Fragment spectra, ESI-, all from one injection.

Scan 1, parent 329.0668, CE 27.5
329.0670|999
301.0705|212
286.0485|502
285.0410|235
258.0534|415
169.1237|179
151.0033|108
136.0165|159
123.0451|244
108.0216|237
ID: Ion C17H13O7-, likely [M-H]- of C17H14O7; structure open.
Fragment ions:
- 329.0670 = precursor
- 286.0485 = C15H10O6-•
- 285.0410 = C15H9O6- (loss of C2H4O)
- 258.0534 = C14H10O5-•
- 136.0165 = C7H4O3-•
- 123.0451 = C7H7O2-
- 108.0216 = C6H4O2-•

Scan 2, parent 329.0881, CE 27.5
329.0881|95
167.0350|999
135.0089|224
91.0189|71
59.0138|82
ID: Ion C14H17O9-, likely [M-H]- of C14H18O9; structure open. Likely class: Organooxygen compounds.
Fragment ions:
- 329.0881 = precursor
- 167.0350 = C8H7O4- (loss of C6H10O5)
- 59.0138 = C2H3O2-

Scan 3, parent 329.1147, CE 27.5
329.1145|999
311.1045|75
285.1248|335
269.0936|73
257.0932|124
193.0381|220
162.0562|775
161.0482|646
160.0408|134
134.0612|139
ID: Ion C17H17N2O5-, likely [M-H]- of C17H18N2O5; structure open.
Fragment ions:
- 329.1145 = precursor
- 311.1045 = C17H15N2O4- (loss of H2O)
- 285.1248 = C16H17N2O3- (loss of CO2)
- 269.0936 = C15H13N2O3- (loss of C2H4O2)
- 257.0932 = C14H13N2O3- (loss of C3H4O2)
- 193.0381 = C9H7NO4-•
- 162.0562 = C9H8NO2- (loss of C8H9NO3)
- 161.0482 = C9H7NO2-•
- 160.0408 = C9H6NO2- (loss of C8H11NO3)
- 134.0612 = C8H8NO- (loss of C9H9NO4)

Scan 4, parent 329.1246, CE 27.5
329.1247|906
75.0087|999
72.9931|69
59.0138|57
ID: The ion is C15H21O8-.
Fragment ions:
- 329.1247 = precursor
- 75.0087 = C2H3O3-
- 72.9931 = C2HO3-
- 59.0138 = C2H3O2-

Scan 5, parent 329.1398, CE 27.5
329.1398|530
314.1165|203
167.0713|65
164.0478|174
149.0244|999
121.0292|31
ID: Ion C19H21O5-, likely [M-H]- of C19H22O5; structure open.
Fragment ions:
- 329.1398 = precursor
- 314.1165 = C18H18O5-•
- 167.0713 = C9H11O3- (loss of C10H10O2)
- 164.0478 = C9H8O3-•
- 149.0244 = C8H5O3- (loss of C11H16O2)

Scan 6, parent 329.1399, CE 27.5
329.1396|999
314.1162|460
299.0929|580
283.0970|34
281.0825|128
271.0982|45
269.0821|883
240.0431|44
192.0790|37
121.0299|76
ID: Ion C19H21O5-, likely [M-H]- of C19H22O5; structure open.
Fragment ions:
- 329.1396 = precursor
- 314.1162 = C18H18O5-•
- 299.0929 = C17H15O5- (loss of C2H6)
- 281.0825 = C17H13O4- (loss of C2H8O)
- 271.0982 = C16H15O4- (loss of C3H6O)
- 269.0821 = C16H13O4- (loss of C3H8O)
- 121.0299 = C7H5O2-
Ranked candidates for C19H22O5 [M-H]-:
- Fragransol B, COc1cc(C2Oc3c(OC)cc(CCO)cc3C2C)ccc1O (16%)
- none of these (84%)

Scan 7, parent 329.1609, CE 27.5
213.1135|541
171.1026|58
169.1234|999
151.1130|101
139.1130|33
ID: Ion formula probably C16H25O7-.
Fragment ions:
- 213.1135 = C11H17O4- (loss of C5H8O3)
- 171.1026 = C9H15O3- (loss of C7H10O4)
- 169.1234 = C10H17O2- (loss of C6H8O5)
- 151.1130 = C10H15O- (loss of C6H10O6)

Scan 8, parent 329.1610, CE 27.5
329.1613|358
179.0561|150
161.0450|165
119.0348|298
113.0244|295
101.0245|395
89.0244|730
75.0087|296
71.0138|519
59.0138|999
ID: Ion C16H25O7-, likely [M-H]- of C16H26O7; structure open.
Fragment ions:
- 329.1613 = precursor
- 179.0561 = C6H11O6- (loss of C10H14O)
- 161.0450 = C6H9O5- (loss of C10H16O2)
- 119.0348 = C4H7O4-
- 113.0244 = C5H5O3-
- 101.0245 = C4H5O3-
- 89.0244 = C3H5O3-
- 75.0087 = C2H3O3-
- 71.0138 = C3H3O2-
- 59.0138 = C2H3O2-

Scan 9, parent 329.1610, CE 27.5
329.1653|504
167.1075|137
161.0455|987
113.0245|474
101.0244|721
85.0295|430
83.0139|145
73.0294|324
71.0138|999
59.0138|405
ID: Not annotated.

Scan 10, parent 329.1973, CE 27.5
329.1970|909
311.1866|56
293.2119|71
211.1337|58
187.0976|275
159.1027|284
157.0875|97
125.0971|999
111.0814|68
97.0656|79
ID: Ion C17H29O6-, likely [M-H]- of C17H30O6; structure open.
Fragment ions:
- 329.1970 = precursor
- 311.1866 = C17H27O5- (loss of H2O)
- 211.1337 = C12H19O3- (loss of C5H10O3)
- 187.0976 = C9H15O4- (loss of C8H14O2)
- 159.1027 = C8H15O3- (loss of C9H14O3)
- 157.0875 = C8H13O3- (loss of C9H16O3)
- 125.0971 = C8H13O-
- 111.0814 = C7H11O-
- 97.0656 = C6H9O-
Ranked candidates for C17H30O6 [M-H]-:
- O=C(O)CCCCCCCOC(=O)CCCCCCCC(=O)O (in silico) (16%)
- none of these (84%)

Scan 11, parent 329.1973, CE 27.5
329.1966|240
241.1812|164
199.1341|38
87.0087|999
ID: Ion formula probably C17H29O6-.
Fragment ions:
- 329.1966 = precursor
- 241.1812 = C14H25O3- (loss of C3H4O3)
- 87.0087 = C3H3O3-

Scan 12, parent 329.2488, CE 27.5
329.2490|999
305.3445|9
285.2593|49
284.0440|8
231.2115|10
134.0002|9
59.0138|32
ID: Ion C22H33O2-, likely [M-H]- of C22H34O2; structure open. Likely class: Fatty Acyls.
Fragment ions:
- 329.2490 = precursor
- 285.2593 = C21H33- (loss of CO2)
- 231.2115 = C17H27- (loss of C5H6O2)
- 59.0138 = C2H3O2-

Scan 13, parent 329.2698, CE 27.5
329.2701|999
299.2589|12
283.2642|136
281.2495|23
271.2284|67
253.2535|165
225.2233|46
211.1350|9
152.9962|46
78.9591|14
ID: The ion is C19H37O4-.
Fragment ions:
- 329.2701 = precursor
- 299.2589 = C18H35O3- (loss of CH2O)
- 283.2642 = C18H35O2- (loss of CH2O2)
- 281.2495 = C18H33O2- (loss of CH4O2)
- 271.2284 = C16H31O3- (loss of C3H6O)
- 253.2535 = C17H33O- (loss of C2H4O3)
- 225.2233 = C15H29O- (loss of C4H8O3)

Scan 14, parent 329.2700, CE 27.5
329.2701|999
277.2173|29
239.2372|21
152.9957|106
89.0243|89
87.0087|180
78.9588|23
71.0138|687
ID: The ion is C19H37O4-.
Fragment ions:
- 329.2701 = precursor
- 277.2173 = C18H29O2- (loss of CH8O2)
- 89.0243 = C3H5O3-
- 87.0087 = C3H3O3-
- 71.0138 = C3H3O2-

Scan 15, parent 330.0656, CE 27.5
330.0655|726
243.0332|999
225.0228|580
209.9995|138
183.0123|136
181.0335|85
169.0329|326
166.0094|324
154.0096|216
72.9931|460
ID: Ion C13H16NO7S-, likely [M-H]- of C13H17NO7S; structure open. Likely class: Carboxylic acids and derivatives.
Fragment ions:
- 330.0655 = precursor
- 243.0332 = C10H11O5S- (loss of C3H5NO2)
- 225.0228 = C10H9O4S- (loss of C3H7NO3)
- 209.9995 = C9H6O4S-•
- 183.0123 = C8H7O3S- (loss of C5H9NO4)
- 181.0335 = C9H9O2S- (loss of C4H7NO5)
- 169.0329 = C8H9O2S- (loss of C5H7NO5)
- 166.0094 = C8H6O2S-•
- 154.0096 = C7H6O2S-•
- 72.9931 = C2HO3-

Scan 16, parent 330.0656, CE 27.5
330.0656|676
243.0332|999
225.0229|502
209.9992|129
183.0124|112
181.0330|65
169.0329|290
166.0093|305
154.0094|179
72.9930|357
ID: Ion C13H16NO7S-, likely [M-H]- of C13H17NO7S; structure open.
Fragment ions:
- 330.0656 = precursor
- 243.0332 = C10H11O5S- (loss of C3H5NO2)
- 225.0229 = C10H9O4S- (loss of C3H7NO3)
- 209.9992 = C9H6O4S-•
- 183.0124 = C8H7O3S- (loss of C5H9NO4)
- 181.0330 = C9H9O2S- (loss of C4H7NO5)
- 169.0329 = C8H9O2S- (loss of C5H7NO5)
- 166.0093 = C8H6O2S-•
- 154.0094 = C7H6O2S-•
- 72.9930 = C2HO3-

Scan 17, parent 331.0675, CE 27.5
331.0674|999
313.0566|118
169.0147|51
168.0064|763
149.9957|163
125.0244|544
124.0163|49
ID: Ion C13H15O10-, likely [M-H]- of C13H16O10; structure open.
Fragment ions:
- 331.0674 = precursor
- 313.0566 = C13H13O9- (loss of H2O)
- 169.0147 = C7H5O5- (loss of C6H10O5)
- 168.0064 = C7H4O5-•
- 125.0244 = C6H5O3-

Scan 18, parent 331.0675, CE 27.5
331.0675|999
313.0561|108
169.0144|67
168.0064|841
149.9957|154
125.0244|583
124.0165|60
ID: Ion C13H15O10-, likely [M-H]- of C13H16O10; structure open.
Fragment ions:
- 331.0675 = precursor
- 313.0561 = C13H13O9- (loss of H2O)
- 169.0144 = C7H5O5- (loss of C6H10O5)
- 168.0064 = C7H4O5-•
- 125.0244 = C6H5O3-

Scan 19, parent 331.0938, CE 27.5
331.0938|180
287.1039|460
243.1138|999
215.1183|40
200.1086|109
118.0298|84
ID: Ion C16H15N2O6-, likely [M-H]- of C16H16N2O6; structure open.
Fragment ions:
- 331.0938 = precursor
- 287.1039 = C15H15N2O4- (loss of CO2)
- 243.1138 = C14H15N2O2- (loss of C2O4)
- 215.1183 = C13H15N2O- (loss of C3O5)
- 200.1086 = C13H14NO- (loss of C3HNO5)
- 118.0298 = C7H4NO-

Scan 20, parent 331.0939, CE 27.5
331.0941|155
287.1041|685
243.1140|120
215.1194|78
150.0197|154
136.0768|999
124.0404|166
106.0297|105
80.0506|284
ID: Ion formula probably C16H15N2O6-.
Fragment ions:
- 331.0941 = precursor
- 287.1041 = C15H15N2O4- (loss of CO2)
- 243.1140 = C14H15N2O2- (loss of C2O4)
- 215.1194 = C13H15N2O- (loss of C3O5)
- 150.0197 = C7H4NO3- (loss of C9H11NO3)
- 136.0768 = C8H10NO- (loss of C8H5NO5)
- 124.0404 = C6H6NO2-
- 106.0297 = C6H4NO-
- 80.0506 = C5H6N-

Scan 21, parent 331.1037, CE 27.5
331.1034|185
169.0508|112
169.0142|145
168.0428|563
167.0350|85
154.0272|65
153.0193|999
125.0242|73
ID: The ion is C14H19O9-.
Fragment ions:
- 331.1034 = precursor
- 169.0508 = C8H9O4- (loss of C6H10O5)
- 169.0142 = C7H5O5- (loss of C7H14O4)
- 168.0428 = C8H8O4-•
- 167.0350 = C8H7O4- (loss of C6H12O5)
- 153.0193 = C7H5O4- (loss of C7H14O5)
- 125.0242 = C6H5O3-

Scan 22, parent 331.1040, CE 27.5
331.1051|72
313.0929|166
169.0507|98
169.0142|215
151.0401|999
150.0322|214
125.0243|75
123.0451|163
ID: Ion C14H19O9-, likely [M-H]- of C14H20O9; structure open.
Fragment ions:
- 331.1051 = precursor
- 313.0929 = C14H17O8- (loss of H2O)
- 169.0507 = C8H9O4- (loss of C6H10O5)
- 169.0142 = C7H5O5- (loss of C7H14O4)
- 151.0401 = C8H7O3- (loss of C6H12O6)
- 150.0322 = C8H6O3-•
- 125.0243 = C6H5O3-
- 123.0451 = C7H7O2-
Ranked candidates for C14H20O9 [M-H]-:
- OCC1OC(OCC(O)c2ccc(O)c(O)c2)C(O)C(O)C1O (in silico) (10%)
- none of these (90%)

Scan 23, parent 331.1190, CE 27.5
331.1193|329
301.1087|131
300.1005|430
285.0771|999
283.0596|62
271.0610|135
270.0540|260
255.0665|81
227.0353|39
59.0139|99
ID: Ion C18H19O6-, likely [M-H]- of C18H20O6; structure open.
Fragment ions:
- 331.1193 = precursor
- 301.1087 = C17H17O5- (loss of CH2O)
- 300.1005 = C17H16O5-•
- 285.0771 = C16H13O5- (loss of C2H6O)
- 271.0610 = C15H11O5- (loss of C3H8O)
- 270.0540 = C15H10O5-•
- 255.0665 = C15H11O4- (loss of C3H8O2)
- 59.0139 = C2H3O2-

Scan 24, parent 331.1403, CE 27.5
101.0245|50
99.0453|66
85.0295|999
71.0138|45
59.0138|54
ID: Ion formula probably C15H23O8-.
Fragment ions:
- 101.0245 = C4H5O3-
- 99.0453 = C5H7O2-
- 85.0295 = C4H5O2-
- 71.0138 = C3H3O2-
- 59.0138 = C2H3O2-

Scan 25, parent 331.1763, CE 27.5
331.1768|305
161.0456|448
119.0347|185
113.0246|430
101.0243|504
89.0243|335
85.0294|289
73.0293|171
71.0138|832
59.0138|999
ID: Ion C16H27O7-, likely [M-H]- of C16H28O7; structure open. Likely class: Prenol lipids.
Fragment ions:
- 331.1768 = precursor
- 161.0456 = C6H9O5- (loss of C10H18O2)
- 119.0347 = C4H7O4-
- 113.0246 = C5H5O3-
- 101.0243 = C4H5O3-
- 89.0243 = C3H5O3-
- 85.0294 = C4H5O2-
- 73.0293 = C3H5O2-
- 71.0138 = C3H3O2-
- 59.0138 = C2H3O2-

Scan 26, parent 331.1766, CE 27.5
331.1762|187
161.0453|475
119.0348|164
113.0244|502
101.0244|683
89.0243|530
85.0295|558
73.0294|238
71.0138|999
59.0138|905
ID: Ion C16H27O7-, likely [M-H]- of C16H28O7; structure open. Likely class: Prenol lipids.
Fragment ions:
- 331.1762 = precursor
- 161.0453 = C6H9O5- (loss of C10H18O2)
- 119.0348 = C4H7O4-
- 113.0244 = C5H5O3-
- 101.0244 = C4H5O3-
- 89.0243 = C3H5O3-
- 85.0295 = C4H5O2-
- 73.0294 = C3H5O2-
- 71.0138 = C3H3O2-
- 59.0138 = C2H3O2-

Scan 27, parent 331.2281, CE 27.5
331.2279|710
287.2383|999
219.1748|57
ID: Ion C21H31O3-, likely [M-H]- of C21H32O3; structure open.
Fragment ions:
- 331.2279 = precursor
- 287.2383 = C20H31O- (loss of CO2)
- 219.1748 = C15H23O- (loss of C6H8O2)

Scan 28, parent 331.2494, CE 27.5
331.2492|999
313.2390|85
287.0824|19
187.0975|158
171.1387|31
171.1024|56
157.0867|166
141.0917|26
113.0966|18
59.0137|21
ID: Ion C18H35O5-, likely [M-H]- of C18H36O5; structure open.
Fragment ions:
- 331.2492 = precursor
- 313.2390 = C18H33O4- (loss of H2O)
- 187.0975 = C9H15O4- (loss of C9H20O)
- 171.1387 = C10H19O2- (loss of C8H16O3)
- 171.1024 = C9H15O3- (loss of C9H20O2)
- 157.0867 = C8H13O3- (loss of C10H22O2)
- 141.0917 = C8H13O2- (loss of C10H22O3)
- 113.0966 = C7H13O-
- 59.0137 = C2H3O2-

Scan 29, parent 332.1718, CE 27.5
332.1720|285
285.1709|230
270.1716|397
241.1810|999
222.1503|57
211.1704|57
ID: Formula C15H27NO7 ([M-H]-), rings plus double bonds: 3. No structure assigned.
Fragment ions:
- 332.1720 = precursor
- 270.1716 = C14H24NO4- (loss of CH2O3)
- 241.1810 = C14H25O3- (loss of CHNO4)
- 222.1503 = C13H20NO2- (loss of C2H6O5)
- 211.1704 = C13H23O2- (loss of C2H3NO5)

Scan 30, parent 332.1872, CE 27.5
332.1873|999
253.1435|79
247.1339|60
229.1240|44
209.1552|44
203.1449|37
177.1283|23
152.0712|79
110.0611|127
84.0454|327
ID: Ion C19H26NO4-, likely [M-H]- of C19H27NO4; structure open.
Fragment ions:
- 332.1873 = precursor
- 247.1339 = C15H19O3- (loss of C4H7NO)
- 229.1240 = C15H17O2- (loss of C4H9NO2)
- 209.1552 = C13H21O2- (loss of C6H5NO2)
- 203.1449 = C14H19O- (loss of C5H7NO3)
- 177.1283 = C12H17O- (loss of C7H9NO3)
- 152.0712 = C8H10NO2- (loss of C11H16O2)
- 110.0611 = C6H8NO-
- 84.0454 = C4H6NO-
Ranked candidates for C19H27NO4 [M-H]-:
- CC1=CCCC2(C)OC2C2OC(=O)C(CN3C=COCC3)C2CC1 (in silico) (7%)
- CC1CCC=C2CC3OC(=O)C(CN4C=COCC4)C3C(O)C21C (in silico) (4%)
- CC1CCCC2(C)CC3OC(=O)C(CN4C=COCC4)C3C3OC132 (in silico) (3%)
- C=C1CCCC2(C)CC3OC(=O)C(CN4C=COCC4)C3CC12O (in silico) (3%)
- none of these (83%)

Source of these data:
Organism listed for the study: Coptis chinensis
MS platform: Q Exactive
Title: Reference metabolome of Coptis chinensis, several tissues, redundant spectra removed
